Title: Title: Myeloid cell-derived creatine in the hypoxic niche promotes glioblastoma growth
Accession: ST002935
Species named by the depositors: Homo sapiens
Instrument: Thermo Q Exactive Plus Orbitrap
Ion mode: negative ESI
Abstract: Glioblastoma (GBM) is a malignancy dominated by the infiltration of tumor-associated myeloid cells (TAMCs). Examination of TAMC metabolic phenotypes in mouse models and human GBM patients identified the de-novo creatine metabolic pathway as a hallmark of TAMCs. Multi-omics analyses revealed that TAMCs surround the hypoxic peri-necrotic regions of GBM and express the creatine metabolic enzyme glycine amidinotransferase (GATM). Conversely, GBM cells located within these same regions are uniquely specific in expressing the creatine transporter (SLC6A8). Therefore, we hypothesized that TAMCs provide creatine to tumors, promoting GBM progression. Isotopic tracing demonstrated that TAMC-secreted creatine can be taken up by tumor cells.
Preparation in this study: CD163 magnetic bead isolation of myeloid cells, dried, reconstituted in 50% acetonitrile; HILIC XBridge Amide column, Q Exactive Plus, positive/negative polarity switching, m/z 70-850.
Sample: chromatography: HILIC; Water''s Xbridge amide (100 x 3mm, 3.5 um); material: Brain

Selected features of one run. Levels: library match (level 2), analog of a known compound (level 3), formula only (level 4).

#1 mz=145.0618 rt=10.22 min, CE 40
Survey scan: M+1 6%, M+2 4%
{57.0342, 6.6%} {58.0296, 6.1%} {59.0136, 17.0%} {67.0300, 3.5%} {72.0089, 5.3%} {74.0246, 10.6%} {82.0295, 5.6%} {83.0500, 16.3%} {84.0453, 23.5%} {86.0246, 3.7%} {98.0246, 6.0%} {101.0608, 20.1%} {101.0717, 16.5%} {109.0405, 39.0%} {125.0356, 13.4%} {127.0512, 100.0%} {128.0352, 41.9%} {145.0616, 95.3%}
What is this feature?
Ion formula C5H9N2O3-; adduct and structure open. Class: Carboxylic acids and derivatives. Confidence 1.00.
Fragment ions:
  m/z 145.0616 C5H9N2O3- precursor
  m/z 128.0352 C5H6NO3- (NH3 lost)
  m/z 127.0512 C5H7N2O2- (H2O lost)
  m/z 109.0405 C5H5N2O- (2 H2O lost)
  m/z 101.0717 C4H9N2O- (CO2 lost)
  m/z 98.0246 C4H4NO2- (CH5NO lost)
  m/z 84.0453 C4H6NO- (CH3NO2 lost)
  m/z 82.0295 C4H4NO- (CH5NO2 lost)
  m/z 74.0246 C2H4NO2- (C3H5NO lost)
  m/z 72.0089 C2H2NO2- (C3H7NO lost)
  m/z 59.0136 C2H3O2- (C3H6N2O lost)
  m/z 58.0296 C2H4NO- (C3H5NO2 lost)
  m/z 57.0342 C3H5O- (C2H4N2O2 lost)

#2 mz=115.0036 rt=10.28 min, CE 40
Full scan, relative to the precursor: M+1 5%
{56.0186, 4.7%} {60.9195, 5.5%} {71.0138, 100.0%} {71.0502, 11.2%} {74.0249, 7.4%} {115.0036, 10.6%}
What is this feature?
Ion formula C4H3O4-; adduct and structure open. Confidence 1.00.
Fragment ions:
  m/z 115.0036 C4H3O4- precursor
  m/z 71.0138 C3H3O2- (CO2 lost)

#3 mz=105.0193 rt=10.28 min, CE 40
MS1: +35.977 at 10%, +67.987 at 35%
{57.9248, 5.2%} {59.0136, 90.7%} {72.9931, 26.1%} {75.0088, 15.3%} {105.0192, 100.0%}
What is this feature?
Ion formula C3H5O4-; adduct and structure open. Confidence 1.00.
Fragment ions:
  m/z 105.0192 C3H5O4- precursor
  m/z 75.0088 C2H3O3- (CH2O lost)
  m/z 72.9931 C2HO3- (CH4O lost)
  m/z 59.0136 C2H3O2- (CH2O2 lost)

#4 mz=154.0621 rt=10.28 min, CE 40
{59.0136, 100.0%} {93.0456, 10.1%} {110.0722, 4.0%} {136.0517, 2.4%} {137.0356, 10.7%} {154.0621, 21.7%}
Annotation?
Ion formula C6H8N3O2-; adduct and structure open. Class: Carboxylic acids and derivatives. Confidence 0.99.
Fragment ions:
  m/z 154.0621 C6H8N3O2- precursor
  m/z 137.0356 C6H5N2O2- (NH3 lost)
  m/z 110.0722 C5H8N3- (CO2 lost)
  m/z 93.0456 C5H5N2- (CH3NO2 lost)
  m/z 59.0136 C2H3O2- (C4H5N3 lost)

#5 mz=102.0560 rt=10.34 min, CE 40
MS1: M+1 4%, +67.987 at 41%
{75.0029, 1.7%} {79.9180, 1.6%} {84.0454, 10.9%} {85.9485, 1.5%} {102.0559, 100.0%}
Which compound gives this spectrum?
Ion formula C4H8NO2-; adduct and structure open. May be an in-source fragment. Confidence 1.00.
Fragment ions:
  m/z 102.0559 C4H8NO2- precursor
  m/z 84.0454 C4H6NO- (H2O lost)

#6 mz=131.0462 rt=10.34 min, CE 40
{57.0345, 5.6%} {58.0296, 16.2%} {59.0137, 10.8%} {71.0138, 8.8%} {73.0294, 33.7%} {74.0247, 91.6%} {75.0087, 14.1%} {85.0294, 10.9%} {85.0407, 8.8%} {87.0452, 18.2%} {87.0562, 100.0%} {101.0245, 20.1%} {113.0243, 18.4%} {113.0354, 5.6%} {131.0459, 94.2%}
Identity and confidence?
Ion formula C4H7N2O3-; adduct and structure open. Confidence 1.00.
Fragment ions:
  m/z 131.0459 C4H7N2O3- precursor
  m/z 113.0354 C4H5N2O2- (H2O lost)
  m/z 87.0562 C3H7N2O- (CO2 lost)
  m/z 85.0407 C3H5N2O- (CH2O2 lost)
  m/z 75.0087 C2H3O3- (C2H4N2 lost)
  m/z 74.0247 C2H4NO2- (C2H3NO lost)
  m/z 73.0294 C3H5O2- (CH2N2O lost)
  m/z 71.0138 C3H3O2- (CH4N2O lost)
  m/z 59.0137 C2H3O2- (C2H4N2O lost)
  m/z 58.0296 C2H4NO- (C2H3NO2 lost)
  m/z 57.0345 C3H5O- (CH2N2O2 lost)

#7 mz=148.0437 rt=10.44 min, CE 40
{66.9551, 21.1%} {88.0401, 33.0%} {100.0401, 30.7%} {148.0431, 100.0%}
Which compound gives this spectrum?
Likely formula C5H11NO2S ([M-H]-, ion C5H10NO2S-). Confidence 0.92.
Structure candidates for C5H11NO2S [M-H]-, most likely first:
  Methionine, CSCCC(N)C(=O)O (30%)
  none of these (70%)
Fragment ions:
  m/z 148.0431 C5H10NO2S- precursor
  m/z 100.0401 C4H6NO2- (CH4S lost)
  m/z 88.0401 C3H6NO2- (C2H4S lost)

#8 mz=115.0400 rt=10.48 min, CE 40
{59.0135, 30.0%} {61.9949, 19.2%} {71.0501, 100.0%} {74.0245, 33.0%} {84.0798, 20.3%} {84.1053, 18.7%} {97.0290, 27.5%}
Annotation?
Ion formula C5H7O3-; adduct and structure open. Confidence 1.00.
Fragment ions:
  m/z 97.0290 C5H5O2- (H2O lost)
  m/z 71.0501 C4H7O- (CO2 lost)
  m/z 59.0135 C2H3O2- (C3H4O lost)

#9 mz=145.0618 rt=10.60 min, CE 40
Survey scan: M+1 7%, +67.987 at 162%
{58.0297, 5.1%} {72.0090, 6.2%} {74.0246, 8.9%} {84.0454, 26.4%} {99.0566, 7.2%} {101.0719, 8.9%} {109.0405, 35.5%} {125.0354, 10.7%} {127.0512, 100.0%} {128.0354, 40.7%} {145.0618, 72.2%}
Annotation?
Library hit: Glutamine; C5H10N2O3; [M-H]-; NC(=O)CCC(N)C(=O)O. The spectrum does not separate it from Ala-gly (CC(N)C(=O)NCC(=O)O).
Fragment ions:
  m/z 145.0618 C5H9N2O3- precursor
  m/z 128.0354 C5H6NO3- (NH3 lost)
  m/z 127.0512 C5H7N2O2- (H2O lost)
  m/z 109.0405 C5H5N2O- (2 H2O lost)
  m/z 101.0719 C4H9N2O- (CO2 lost)
  m/z 84.0454 C4H6NO- (CH3NO2 lost)
  m/z 74.0246 C2H4NO2- (C3H5NO lost)
  m/z 72.0090 C2H2NO2- (C3H7NO lost)

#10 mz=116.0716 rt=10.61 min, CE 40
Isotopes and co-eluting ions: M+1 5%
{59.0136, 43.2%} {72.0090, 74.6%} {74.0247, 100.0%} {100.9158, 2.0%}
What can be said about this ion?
Ion formula C5H10NO2-; adduct and structure open. Class: Carboxylic acids and derivatives. Confidence 1.00.
Fragment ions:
  m/z 74.0247 C2H4NO2- (C3H6 lost)
  m/z 72.0090 C2H2NO2- (C3H8 lost)
  m/z 59.0136 C2H3O2- (C3H7N lost)

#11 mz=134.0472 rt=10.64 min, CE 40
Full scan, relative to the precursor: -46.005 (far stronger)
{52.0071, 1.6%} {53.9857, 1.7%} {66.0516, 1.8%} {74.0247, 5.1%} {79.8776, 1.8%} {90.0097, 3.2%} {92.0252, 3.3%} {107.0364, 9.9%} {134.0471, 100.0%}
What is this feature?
Ion formula C5H4N5-; adduct and structure open. Confidence 1.00.
Fragment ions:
  m/z 134.0471 C5H4N5- precursor
  m/z 107.0364 C4H3N4- (HCN lost)
  m/z 92.0252 C4H2N3- (CH2N2 lost)
  m/z 90.0097 C4N3- (CH4N2 lost)
  m/z 52.0071 C2N2-•

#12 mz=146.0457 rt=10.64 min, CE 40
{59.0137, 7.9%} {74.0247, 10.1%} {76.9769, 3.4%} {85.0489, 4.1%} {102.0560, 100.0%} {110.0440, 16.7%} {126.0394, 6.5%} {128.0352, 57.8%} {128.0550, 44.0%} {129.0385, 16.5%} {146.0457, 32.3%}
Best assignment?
Ion formula C5H8NO4-; adduct and structure open. Class: Carboxylic acids and derivatives. Confidence 1.00.
Fragment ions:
  m/z 146.0457 C5H8NO4- precursor
  m/z 128.0352 C5H6NO3- (H2O lost)
  m/z 102.0560 C4H8NO2- (CO2 lost)
  m/z 74.0247 C2H4NO2- (C3H4O2 lost)
  m/z 59.0137 C2H3O2- (C3H5NO2 lost)

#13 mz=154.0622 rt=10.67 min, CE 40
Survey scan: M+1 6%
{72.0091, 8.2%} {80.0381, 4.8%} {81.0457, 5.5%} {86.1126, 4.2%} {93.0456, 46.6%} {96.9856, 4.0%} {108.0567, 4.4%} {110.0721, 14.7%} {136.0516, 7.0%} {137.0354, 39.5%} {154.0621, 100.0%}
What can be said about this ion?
C6H9N3O2, seen as [M-H]-. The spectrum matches histidine, O=C(O)C(N)Cc1c[nH]cn1 (MSI level 2).
Fragment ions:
  m/z 154.0621 C6H8N3O2- precursor
  m/z 137.0354 C6H5N2O2- (NH3 lost)
  m/z 136.0516 C6H6N3O- (H2O lost)
  m/z 110.0721 C5H8N3- (CO2 lost)
  m/z 108.0567 C5H6N3- (CH2O2 lost)
  m/z 93.0456 C5H5N2- (CH3NO2 lost)
  m/z 81.0457 C4H5N2- (piece *Cc1c[nH]cn1)
  m/z 80.0381 C4H4N2-•
  m/z 72.0091 C2H2NO2- (C4H6N2 lost)

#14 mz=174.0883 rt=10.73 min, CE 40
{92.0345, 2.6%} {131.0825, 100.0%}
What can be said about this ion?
Likely formula C6H13N3O3 ([M-H]-, ion C6H12N3O3-). Confidence 0.99.
Structure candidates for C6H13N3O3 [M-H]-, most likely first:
  Citrulline, NC(=O)NCCCC(N)C(=O)O (38%)
  none of these (62%)
Fragment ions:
  m/z 131.0825 C5H11N2O2- (HNCO lost)

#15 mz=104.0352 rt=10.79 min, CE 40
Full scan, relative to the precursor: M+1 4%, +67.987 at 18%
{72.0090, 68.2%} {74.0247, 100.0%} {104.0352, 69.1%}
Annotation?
Likely formula C3H7NO3 ([M-H]-, ion C3H6NO3-). Confidence 0.99.
Structure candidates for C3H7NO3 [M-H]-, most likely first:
  SERINE, NC(CO)C(=O)O (48%)
  2,3-dihydroxypropanamide, NC(=O)C(O)CO (14%)
  N,2-dihydroxy-N-methylacetamide, CN(O)C(=O)CO (in silico) (3%)
  none of these (35%)
Fragment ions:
  m/z 104.0352 C3H6NO3- precursor
  m/z 74.0247 C2H4NO2- (CH2O lost)
  m/z 72.0090 C2H2NO2- (CH4O lost)

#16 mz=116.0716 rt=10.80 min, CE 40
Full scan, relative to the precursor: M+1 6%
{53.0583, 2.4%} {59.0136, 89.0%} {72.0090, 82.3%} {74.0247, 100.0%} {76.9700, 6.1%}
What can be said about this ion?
Ion formula C5H10NO2-; adduct and structure open. Confidence 1.00.
Fragment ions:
  m/z 74.0247 C2H4NO2- (C3H6 lost)
  m/z 72.0090 C2H2NO2- (C3H8 lost)
  m/z 59.0136 C2H3O2- (C3H7N lost)

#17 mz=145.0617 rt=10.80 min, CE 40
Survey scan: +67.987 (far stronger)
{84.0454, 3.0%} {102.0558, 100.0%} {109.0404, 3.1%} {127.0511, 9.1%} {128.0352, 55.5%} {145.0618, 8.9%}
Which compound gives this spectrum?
Ion formula C5H9N2O3-; adduct and structure open. Class: Carboxylic acids and derivatives. Confidence 1.00.
Fragment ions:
  m/z 145.0618 C5H9N2O3- precursor
  m/z 128.0352 C5H6NO3- (NH3 lost)
  m/z 127.0511 C5H7N2O2- (H2O lost)
  m/z 102.0558 C4H8NO2- (HNCO lost)

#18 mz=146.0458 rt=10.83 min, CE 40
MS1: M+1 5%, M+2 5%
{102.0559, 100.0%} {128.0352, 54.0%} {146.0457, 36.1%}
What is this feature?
Ion formula C5H8NO4-; adduct and structure open. Confidence 1.00.
Fragment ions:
  m/z 146.0457 C5H8NO4- precursor
  m/z 128.0352 C5H6NO3- (H2O lost)
  m/z 102.0559 C4H8NO2- (CO2 lost)

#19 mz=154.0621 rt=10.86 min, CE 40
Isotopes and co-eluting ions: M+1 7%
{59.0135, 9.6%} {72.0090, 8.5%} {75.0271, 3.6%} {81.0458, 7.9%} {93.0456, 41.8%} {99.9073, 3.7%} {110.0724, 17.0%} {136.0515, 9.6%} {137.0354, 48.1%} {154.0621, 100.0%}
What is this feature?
Putatively histidine (C6H9N3O2, [M-H]-): C(N)(Cc1c[nH]cn1)C(=O)O. Belongs to Carboxylic acids and derivatives.
Fragment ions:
  m/z 154.0621 C6H8N3O2- precursor
  m/z 137.0354 C6H5N2O2- (NH3 lost)
  m/z 136.0515 C6H6N3O- (H2O lost)
  m/z 110.0724 C5H8N3- (CO2 lost)
  m/z 93.0456 C5H5N2- (CH3NO2 lost)
  m/z 81.0458 C4H5N2- (piece *Cc1c[nH]cn1)
  m/z 72.0090 C2H2NO2- (C4H6N2 lost)

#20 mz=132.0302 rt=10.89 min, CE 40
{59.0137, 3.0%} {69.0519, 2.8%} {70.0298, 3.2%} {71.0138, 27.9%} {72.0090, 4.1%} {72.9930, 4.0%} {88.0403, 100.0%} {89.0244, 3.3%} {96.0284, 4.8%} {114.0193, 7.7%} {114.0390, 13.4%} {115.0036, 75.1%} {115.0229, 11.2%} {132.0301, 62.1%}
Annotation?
Ion formula C4H6NO4-; adduct and structure open. Class: Carboxylic acids and derivatives. Confidence 1.00.
Fragment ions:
  m/z 132.0301 C4H6NO4- precursor
  m/z 115.0036 C4H3O4- (NH3 lost)
  m/z 114.0193 C4H4NO3- (H2O lost)
  m/z 88.0403 C3H6NO2- (CO2 lost)
  m/z 72.0090 C2H2NO2- (C2H4O2 lost)
  m/z 71.0138 C3H3O2- (CH3NO2 lost)

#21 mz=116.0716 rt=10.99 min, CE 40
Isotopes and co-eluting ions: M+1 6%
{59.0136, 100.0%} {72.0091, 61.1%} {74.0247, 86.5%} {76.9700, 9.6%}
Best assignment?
Ion formula C5H10NO2-; adduct and structure open. Class: Carboxylic acids and derivatives. Confidence 1.00.
Fragment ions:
  m/z 74.0247 C2H4NO2- (C3H6 lost)
  m/z 72.0091 C2H2NO2- (C3H8 lost)
  m/z 59.0136 C2H3O2- (C3H7N lost)

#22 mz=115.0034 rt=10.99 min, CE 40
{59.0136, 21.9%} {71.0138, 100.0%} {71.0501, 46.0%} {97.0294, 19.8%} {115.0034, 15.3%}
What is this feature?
Ion formula C4H3O4-; adduct and structure open. Confidence 1.00.
Fragment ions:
  m/z 115.0034 C4H3O4- precursor
  m/z 71.0138 C3H3O2- (CO2 lost)
  m/z 59.0136 C2H3O2- (C2O2 lost)

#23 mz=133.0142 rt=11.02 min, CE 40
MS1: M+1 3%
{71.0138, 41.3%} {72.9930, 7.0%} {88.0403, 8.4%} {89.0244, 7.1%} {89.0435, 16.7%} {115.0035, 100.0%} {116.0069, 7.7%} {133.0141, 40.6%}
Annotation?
Ion formula C4H5O5-; adduct and structure open. Class: Hydroxy acids and derivatives. Confidence 1.00.
Fragment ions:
  m/z 133.0141 C4H5O5- precursor
  m/z 115.0035 C4H3O4- (H2O lost)
  m/z 89.0244 C3H5O3- (CO2 lost)
  m/z 72.9930 C2HO3- (C2H4O2 lost)
  m/z 71.0138 C3H3O2- (CH2O3 lost)

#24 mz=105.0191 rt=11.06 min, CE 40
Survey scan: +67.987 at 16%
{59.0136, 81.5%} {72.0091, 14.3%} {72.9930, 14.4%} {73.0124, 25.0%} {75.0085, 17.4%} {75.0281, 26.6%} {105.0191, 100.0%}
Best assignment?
Ion formula C3H5O4-; adduct and structure open. Confidence 1.00.
Fragment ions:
  m/z 105.0191 C3H5O4- precursor
  m/z 75.0085 C2H3O3- (CH2O lost)
  m/z 72.9930 C2HO3- (CH4O lost)
  m/z 59.0136 C2H3O2- (CH2O2 lost)

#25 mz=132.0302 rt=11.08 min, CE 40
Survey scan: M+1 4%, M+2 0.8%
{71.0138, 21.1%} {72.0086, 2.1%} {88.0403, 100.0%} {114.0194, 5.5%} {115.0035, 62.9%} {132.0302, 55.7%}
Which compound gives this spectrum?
Ion formula C4H6NO4-; adduct and structure open. Class: Carboxylic acids and derivatives. Confidence 1.00.
Fragment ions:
  m/z 132.0302 C4H6NO4- precursor
  m/z 115.0035 C4H3O4- (NH3 lost)
  m/z 114.0194 C4H4NO3- (H2O lost)
  m/z 88.0403 C3H6NO2- (CO2 lost)
  m/z 71.0138 C3H3O2- (CH3NO2 lost)

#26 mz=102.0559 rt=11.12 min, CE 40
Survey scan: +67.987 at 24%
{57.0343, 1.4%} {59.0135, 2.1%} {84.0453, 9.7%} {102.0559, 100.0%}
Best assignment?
Likely formula C4H9NO2 ([M-H]-, ion C4H8NO2-). Confidence 0.97.
Structure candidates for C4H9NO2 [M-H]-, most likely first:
  gamma-Aminobutyric acid, NCCCC(=O)O (12%)
  3-amino-3-hydroxybutan-2-one, CC(=O)C(C)(N)O (3%)
  none of these (85%)
Fragment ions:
  m/z 102.0559 C4H8NO2- precursor
  m/z 84.0453 C4H6NO- (H2O lost)
  m/z 59.0135 C2H3O2- (C2H5N lost)
  m/z 57.0343 C3H5O- (CH3NO lost)

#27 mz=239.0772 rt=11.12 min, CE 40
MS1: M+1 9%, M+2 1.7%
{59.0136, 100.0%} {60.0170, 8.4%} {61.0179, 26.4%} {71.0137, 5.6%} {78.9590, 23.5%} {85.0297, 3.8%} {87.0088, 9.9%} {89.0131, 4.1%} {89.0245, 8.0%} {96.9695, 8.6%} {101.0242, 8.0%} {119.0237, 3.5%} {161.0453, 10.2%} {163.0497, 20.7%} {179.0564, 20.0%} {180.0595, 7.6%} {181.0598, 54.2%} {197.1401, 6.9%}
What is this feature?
Ion formula C8H15O8-; adduct and structure open. Confidence 1.00.
Structure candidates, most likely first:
  myo-Inositol, OC1C(O)C(O)C(O)C(O)C1O as [M+CH3COO]- (37%)
  [(2R,3S,4R,5R)-1,2,3,4,5,6-hexahydroxyhexyl] acetate, CC(=O)OC(O)C(O)C(O)C(O)C(O)CO as [M-H]- (4%)
  none of these (59%)
Fragment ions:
  m/z 179.0564 C6H11O6- (C2H4O2 lost)
  m/z 161.0453 C6H9O5- (C2H6O3 lost)
  m/z 101.0242 C4H5O3- (C4H10O5 lost)
  m/z 89.0245 C3H5O3- (C5H10O5 lost)
  m/z 87.0088 C3H3O3- (C5H12O5 lost)
  m/z 71.0137 C3H3O2- (C5H12O6 lost)
  m/z 59.0136 C2H3O2- (C6H12O6 lost)

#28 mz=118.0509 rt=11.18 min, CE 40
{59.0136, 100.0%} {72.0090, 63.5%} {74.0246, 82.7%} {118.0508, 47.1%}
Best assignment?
Likely formula C4H9NO3 ([M-H]-, ion C4H8NO3-). Class: Carboxylic acids and derivatives. Confidence 0.95.
Structure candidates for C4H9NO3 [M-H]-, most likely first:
  threonine, CC(O)C(N)C(=O)O (33%)
  none of these (67%)
Fragment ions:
  m/z 118.0508 C4H8NO3- precursor
  m/z 74.0246 C2H4NO2- (C2H4O lost)
  m/z 72.0090 C2H2NO2- (C2H6O lost)
  m/z 59.0136 C2H3O2- (C2H5NO lost)

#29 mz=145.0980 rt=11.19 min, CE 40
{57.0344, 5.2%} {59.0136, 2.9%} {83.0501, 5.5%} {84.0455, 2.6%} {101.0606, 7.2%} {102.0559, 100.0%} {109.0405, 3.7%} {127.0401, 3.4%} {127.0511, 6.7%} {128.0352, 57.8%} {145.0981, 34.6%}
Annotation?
Ion formula C6H13N2O2-; adduct and structure open. Confidence 1.00.
Fragment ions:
  m/z 145.0981 C6H13N2O2- precursor
  m/z 102.0559 C4H8NO2- (C2H5N lost)
  m/z 101.0606 C5H9O2- (CH4N2 lost)
  m/z 83.0501 C5H7O- (CH6N2O lost)
  m/z 57.0344 C3H5O- (C3H8N2O lost)
